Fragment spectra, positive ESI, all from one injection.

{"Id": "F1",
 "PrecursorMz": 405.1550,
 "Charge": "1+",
 "ions": {"91.0549": [217, "C7H7+"],"106.0417": [248, "C7H6O+•"],"107.0498": [240, "C7H7O+"],"121.0652": [405, "C8H9O+"],"139.0755": [228, "C8H11O2+"],"149.0600": [460, "C9H9O2+"],"167.0706": [999, "C9H11O3+"],"177.0550": [522, "C10H9O3+"],"179.0710": [248, "C10H11O3+"],"191.0706": [261, "C11H11O3+"],"192.0785": [427, "C11H12O3+•"],"195.0658": [266, "C10H11O4+"],"209.0812": [658, "C11H13O4+ (C10H12O4 lost)"],"405.1499": 268}}
Assignment: Likely formula C21H24O8 ([M+H]+, ion C21H25O8+). (p = 0.80). RT = 739 s.
Chance of each structure for C21H24O8 [M+H]+: 0.14 Nitidanin, COc1cc(C2Oc3cc(C=CCO)cc(OC)c3OC2CO)cc(OC)c1O | 0.86 other

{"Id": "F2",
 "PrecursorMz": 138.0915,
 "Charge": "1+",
 "ions": {"67.0550": [55, "C5H7+ (C3H5NO lost)"],"79.0549": [72, "C6H7+ (C2H5NO lost)"],"83.0499": [52, "C5H7O+ (C3H5N lost)"],"93.0705": [118, "C7H9+ (CH3NO lost)"],"95.0499": [83, "C6H7O+ (C2H5N lost)"],"96.0814": [999, "C6H10N+ (C2H2O lost)"],"97.0654": [83, "C6H9O+ (C2H3N lost)"],"97.0846": 98,"110.0606": [59, "C6H8NO+ (C2H4 lost)"],"111.0811": [52, "C7H11O+ (HCN lost)"],"121.0401": 207,"121.0653": [56, "C8H9O+ (NH3 lost)"],"121.0764": 125,"138.0916": [939, "C8H12NO+ precursor"]}}
Assignment: Composition C8H12NO+; not identified further. (p = 1.00). RT = 738 s

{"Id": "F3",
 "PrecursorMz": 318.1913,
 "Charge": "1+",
 "ions": {"56.0503": [184, "C3H6N+"],"69.0707": [194, "C5H9+"],"74.0608": [919, "C3H8NO+"],"81.0706": [266, "C6H9+"],"102.0555": [490, "C4H8NO2+"],"107.0860": [154, "C8H11+"],"120.0659": [832, "C4H10NO3+ (C11H18O3 lost)"],"135.1174": [163, "C10H15+ (C5H13NO6 lost)"],"194.1547": [180, "C12H20NO+ (C3H8O5 lost)"],"236.1642": 347,"254.1755": [466, "C14H24NO3+ (CH2O2 + H2O lost)"],"300.1810": [999, "C15H26NO5+ (H2O lost)"],"301.1843": 187,"318.1918": [133, "C15H28NO6+ precursor"]}}
Assignment: Likely formula C15H27NO6 ([M+H]+, ion C15H28NO6+). (p = 1.00). RT = 735 s.
Chance of each structure for C15H27NO6 [M+H]+: 0.12 CC(O)C(NC(=O)CCCCCCCCCC(=O)O)C(=O)O (in silico) | 0.88 other

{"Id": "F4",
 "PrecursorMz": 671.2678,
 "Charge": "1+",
 "ions": {"107.0497": [64, "C7H7O+"],"111.0423": 29,"189.0526": [786, "C9H10NaO3+"],"190.0584": 108,"205.0477": [130, "C9H10NaO4+"],"207.0637": 11,"426.1629": 11,"429.1520": 73,"444.1761": [192, "C22H29NaO8+•"],"445.1823": 65,"671.2728": [999, "C33H44NaO13+ precursor"]}}
Assignment: Likely formula C33H44O13 ([M+Na]+, ion C33H44NaO13+). (p = 0.94). RT = 735 s

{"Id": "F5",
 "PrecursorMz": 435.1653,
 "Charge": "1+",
 "ions": {"85.0290": [377, "C4H5O2+"],"97.0290": [234, "C5H5O2+"],"105.0188": [281, "C3H5O4+"],"106.0419": [247, "C7H6O+•"],"121.0651": [442, "C8H9O+"],"127.0394": [252, "C6H7O3+"],"135.1172": [383, "C10H15+"],"149.0600": [499, "C9H9O2+"],"167.0709": [232, "C9H11O3+"],"177.0554": [231, "C10H9O3+"],"181.0498": [402, "C9H9O4+"],"181.0862": [214, "C10H13O3+"],"191.0705": [357, "C11H11O3+"],"209.0811": [999, "C11H13O4+"]}}
Assignment: Composition C22H27O9+; not identified further. (p = 0.97). RT = 735 s

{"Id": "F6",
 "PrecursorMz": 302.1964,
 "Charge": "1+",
 "ions": {"74.0608": [550, "C3H8NO+"],"81.0705": [233, "C6H9+"],"91.0547": [226, "C7H7+"],"95.0862": [274, "C7H11+"],"102.0556": [472, "C4H8NO2+"],"120.0659": [999, "C4H10NO3+ (C11H18O2 lost)"],"137.0601": [285, "C8H9O2+ (C7H19NO3 lost)"],"153.0548": [422, "C8H9O3+ (C7H19NO2 lost)"],"169.0505": 155,"201.1478": 168,"243.1115": 164,"284.1868": [367, "C15H26NO4+ (H2O lost)"],"285.1238": 211,"302.1965": [307, "C15H28NO5+ precursor"]}}
Assignment: Likely formula C15H27NO5 ([M+H]+, ion C15H28NO5+). (p = 0.96). RT = 738 s

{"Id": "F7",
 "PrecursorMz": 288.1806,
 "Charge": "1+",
 "ions": {"55.0552": [99, "C4H7+"],"67.0550": [69, "C5H7+"],"72.0815": [999, "C4H10N+"],"73.0848": 63,"81.0706": [82, "C6H9+"],"83.0862": [73, "C6H11+"],"97.1017": [126, "C7H13+ (C7H13NO5 lost)"],"118.0866": [207, "C5H12NO2+ (C9H14O3 lost)"],"125.0966": [82, "C8H13O+ (C6H13NO4 lost)"],"224.1648": [315, "C13H22NO2+ (CH2O2 + H2O lost)"],"242.1753": [354, "C13H24NO3+ (CH2O2 lost)"],"243.1789": 80,"270.1709": [159, "C14H24NO4+ (H2O lost)"],"271.1726": 91}}
Assignment: Likely formula C14H25NO5 ([M+H]+, ion C14H26NO5+). (p = 0.98). RT = 738 s.
Chance of each structure for C14H25NO5 [M+H]+: 0.18 CC(C)C(NC(=O)CCCCCCCC(=O)O)C(=O)O (in silico) | 0.82 other

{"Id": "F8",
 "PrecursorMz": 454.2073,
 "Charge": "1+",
 "ions": {"85.0291": [169, "C4H5O2+"],"91.0548": 31,"97.0291": [50, "C5H5O2+"],"119.0495": 36,"127.0395": [40, "C6H7O3+"],"137.0600": [581, "C8H9O2+"],"138.0632": 51,"139.0758": 32,"145.0498": 31,"151.0756": [580, "C9H11O2+"],"152.0791": 50,"180.0872": 33,"275.1283": [999, "C16H19O4+ (C6H13NO5 lost)"],"276.1318": 172}}
Assignment: Likely formula C22H28O9 ([M+NH4]+, ion C22H32NO9+). (p = 1.00). RT = 738 s.
Chance of each structure for C22H28O9 [M+NH4]+: 0.09 COc1cc(O)cc(CCc2cc(OC)cc(OC3OC(CO)C(O)C(O)C3O)c2)c1 | 0.04 COc1cc(CCc2cccc(O)c2OC)cc(OC2OC(CO)C(O)C(O)C2O)c1 (in silico) | 0.87 other

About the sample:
Sample origin: Cyrtopodium glutiniferum
Mass spectrometer: Q Exactive Plus
Preparation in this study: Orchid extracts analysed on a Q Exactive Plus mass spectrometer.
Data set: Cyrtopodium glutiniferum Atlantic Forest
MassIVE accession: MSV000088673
